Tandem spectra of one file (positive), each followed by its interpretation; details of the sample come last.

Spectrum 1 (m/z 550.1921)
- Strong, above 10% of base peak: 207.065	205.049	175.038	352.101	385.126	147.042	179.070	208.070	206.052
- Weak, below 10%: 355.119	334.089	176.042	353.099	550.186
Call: C26H32NO12+; most likely C26H31NO12 as [M+H]+. No structure assigned. Confidence 0.91. RT = 160 s.
Ranked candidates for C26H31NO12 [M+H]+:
  COc1cc(C(O)C(CO)Oc2c(OC)cc(C=CC(=O)NC(CCC(=O)O)C(=O)O)cc2OC)ccc1O (in silico): 0.15
  none of these: 0.85
Annotated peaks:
  175.038 C10H7O3+
  179.070 C10H11O3+
  205.049 C11H9O4+
  207.065 C11H11O4+
  352.101 C16H18NO8+
  353.099 C20H17O6+
  355.119 C20H19O6+
  385.126 C21H21O7+
  550.186 C26H32NO12+ precursor

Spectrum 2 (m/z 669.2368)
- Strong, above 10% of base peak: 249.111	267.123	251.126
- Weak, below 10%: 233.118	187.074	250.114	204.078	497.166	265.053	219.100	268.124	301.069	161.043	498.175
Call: C31H41O16+; most likely C31H40O16 as [M+H]+. No structure assigned. Likely class: Lignan glycosides. Confidence 0.96. RT = 171 s.
Ranked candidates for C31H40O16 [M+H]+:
  COc1cc(C2c3c(cc(OC)c(O)c3OC)CC(CO)C2COC2OC(COC(=O)CC(=O)O)C(O)C(O)C2O)cc(OC)c1O (in silico): 0.16
  COc1cc(C2c3c(cc(OC)c(O)c3OC)CC(COC3OC(COC(=O)CC(=O)O)C(O)C(O)C3O)C2CO)cc(OC)c1O (in silico): 0.04
  none of these: 0.80
Annotated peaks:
  187.074 C12H11O2+
  219.100 C13H15O3+
  233.118 C14H17O3+
  249.111 C14H17O4+
  251.126 C14H19O4+
  265.053 C9H13O9+
  267.123 C14H19O5+
  497.166 C23H29O12+

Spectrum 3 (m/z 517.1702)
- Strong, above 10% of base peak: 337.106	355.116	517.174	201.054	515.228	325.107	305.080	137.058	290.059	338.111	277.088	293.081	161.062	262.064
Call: The ion is C26H29O11+. Likely class: 2-arylbenzofuran flavonoids. Confidence 0.99. RT = 212 s.
Annotated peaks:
  201.054 C12H9O3+
  293.081 C18H13O4+
  305.080 C19H13O4+
  325.107 C19H17O5+
  337.106 C20H17O5+
  355.116 C20H19O6+
  517.174 C26H29O11+ precursor

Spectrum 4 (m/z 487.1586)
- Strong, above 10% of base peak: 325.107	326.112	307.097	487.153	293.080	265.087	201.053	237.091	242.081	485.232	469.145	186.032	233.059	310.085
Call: The ion is C25H27O10+. Confidence 0.95. RT = 212 s.
Annotated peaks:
  201.053 C12H9O3+
  233.059 C16H9O2+
  237.091 C16H13O2+
  265.087 C17H13O3+
  293.080 C18H13O4+
  307.097 C19H15O4+
  325.107 C19H17O5+
  469.145 C25H25O9+ loss of H2O

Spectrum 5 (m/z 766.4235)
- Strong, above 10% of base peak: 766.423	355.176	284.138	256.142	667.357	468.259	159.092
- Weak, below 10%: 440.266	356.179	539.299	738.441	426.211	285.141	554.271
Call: C38H56N9O8+; most likely C38H55N9O8 as [M+H]+. No structure assigned. Likely class: Carboxylic acids and derivatives. Confidence 0.95. RT = 257 s.
Annotated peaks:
  159.092 C10H11N2+
  667.357 C33H47N8O7+ loss of C5H9NO
  766.423 C38H56N9O8+ precursor

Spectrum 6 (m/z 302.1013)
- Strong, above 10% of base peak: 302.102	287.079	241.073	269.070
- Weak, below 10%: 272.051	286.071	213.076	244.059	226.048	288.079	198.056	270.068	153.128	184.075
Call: Level 3: related to the [M+H]+ ion of 2-hydroxy-1,3-dimethoxy-10-methylacridin-9-one, COc1cc2c(c(OC)c1O)c(=O)c1ccccc1n2C, with +O (+15.9949 Da). 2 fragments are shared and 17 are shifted. That gives C16H15NO5 ([M+H]+). The scaffold is a hypothesis. RT = 263 s.
Annotated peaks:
  184.075 C12H10NO+
  198.056 C12H8NO2+
  213.076 C10H13O5+ loss of C6H3N
  226.048 C13H8NO3+ loss of C3H8O2
  244.059 C13H10NO4+ loss of C3H6O
  286.071 C15H12NO5+ loss of CH4
  302.102 C16H16NO5+ precursor

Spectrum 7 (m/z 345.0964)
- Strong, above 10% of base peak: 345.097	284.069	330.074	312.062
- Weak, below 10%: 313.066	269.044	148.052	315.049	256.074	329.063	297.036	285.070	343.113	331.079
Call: C18H17O7+; most likely C18H16O7 as [M+H]+. No structure assigned. Likely class: Flavonoids. Confidence 0.97. RT = 293 s.
Ranked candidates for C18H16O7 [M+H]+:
  Cirsilineol, COc1cc(-c2cc(=O)c3c(O)c(OC)c(OC)cc3o2)ccc1O: 0.50
  Eupatorin, COc1ccc(-c2cc(=O)c3c(O)c(OC)c(OC)cc3o2)cc1O: 0.31
  none of these: 0.19
Annotated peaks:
  269.044 C15H9O5+ loss of C3H8O2
  315.049 C16H11O7+ loss of C2H6
  329.063 C17H13O7+ loss of CH4
  345.097 C18H17O7+ precursor

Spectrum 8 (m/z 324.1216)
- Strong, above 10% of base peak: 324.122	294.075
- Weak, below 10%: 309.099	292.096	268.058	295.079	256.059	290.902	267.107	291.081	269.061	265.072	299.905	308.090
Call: The ion is C19H18NO4+. Likely class: Quinolines and derivatives. Confidence 1.00. RT = 396 s.
Annotated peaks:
  256.059 C14H10NO4+ loss of C5H8
  268.058 C15H10NO4+ loss of C4H8
  292.096 C18H14NO3+ loss of CH4O
  294.075 C17H12NO4+ loss of C2H6
  308.090 C18H14NO4+ loss of CH4
  324.122 C19H18NO4+ precursor

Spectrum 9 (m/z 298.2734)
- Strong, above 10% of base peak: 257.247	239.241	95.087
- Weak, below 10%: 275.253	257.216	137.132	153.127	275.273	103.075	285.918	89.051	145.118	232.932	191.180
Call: The ion is C18H36NO2+. Confidence 0.91. RT = 604 s.
Annotated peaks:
  95.087 C7H11+
  103.075 C5H11O2+
  137.132 C10H17+
  153.127 C10H17O+
  257.247 C16H33O2+ loss of C2H3N

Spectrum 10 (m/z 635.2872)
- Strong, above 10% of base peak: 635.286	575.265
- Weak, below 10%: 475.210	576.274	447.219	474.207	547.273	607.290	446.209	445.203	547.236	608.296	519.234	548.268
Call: C37H39N4O6+; most likely C37H38N4O6 as [M+H]+. No structure assigned. Likely class: Tetrapyrroles and derivatives. Confidence 0.91. RT = 627 s.
Annotated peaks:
  474.207 C32H28NO3+
  547.236 C33H31N4O4+ loss of C4H8O2
  547.273 C34H35N4O3+ loss of C3H4O3
  575.265 C35H35N4O4+ loss of C2H4O2
  607.290 C36H39N4O5+ loss of CO
  635.286 C37H39N4O6+ precursor

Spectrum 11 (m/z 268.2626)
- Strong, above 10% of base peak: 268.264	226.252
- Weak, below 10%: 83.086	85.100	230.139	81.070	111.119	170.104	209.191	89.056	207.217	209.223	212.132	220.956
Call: The ion is C17H34NO+. Confidence 0.95. RT = 875 s.
Annotated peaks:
  81.070 C6H9+
  83.086 C6H11+
  85.100 C6H13+
  209.191 C14H25O+ loss of C3H9N
  226.252 C15H32N+ loss of C2H2O
  268.264 C17H34NO+ precursor

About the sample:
Species: Citrus sinensis
Acquired on: maXis 4G
Preparation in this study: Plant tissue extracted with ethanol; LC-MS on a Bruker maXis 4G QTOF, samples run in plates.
Health: Survivor
Material: Budwood
Hlb disease rating: 2
Strain: Hamlin
Genotype: rootstock: Swingle
Data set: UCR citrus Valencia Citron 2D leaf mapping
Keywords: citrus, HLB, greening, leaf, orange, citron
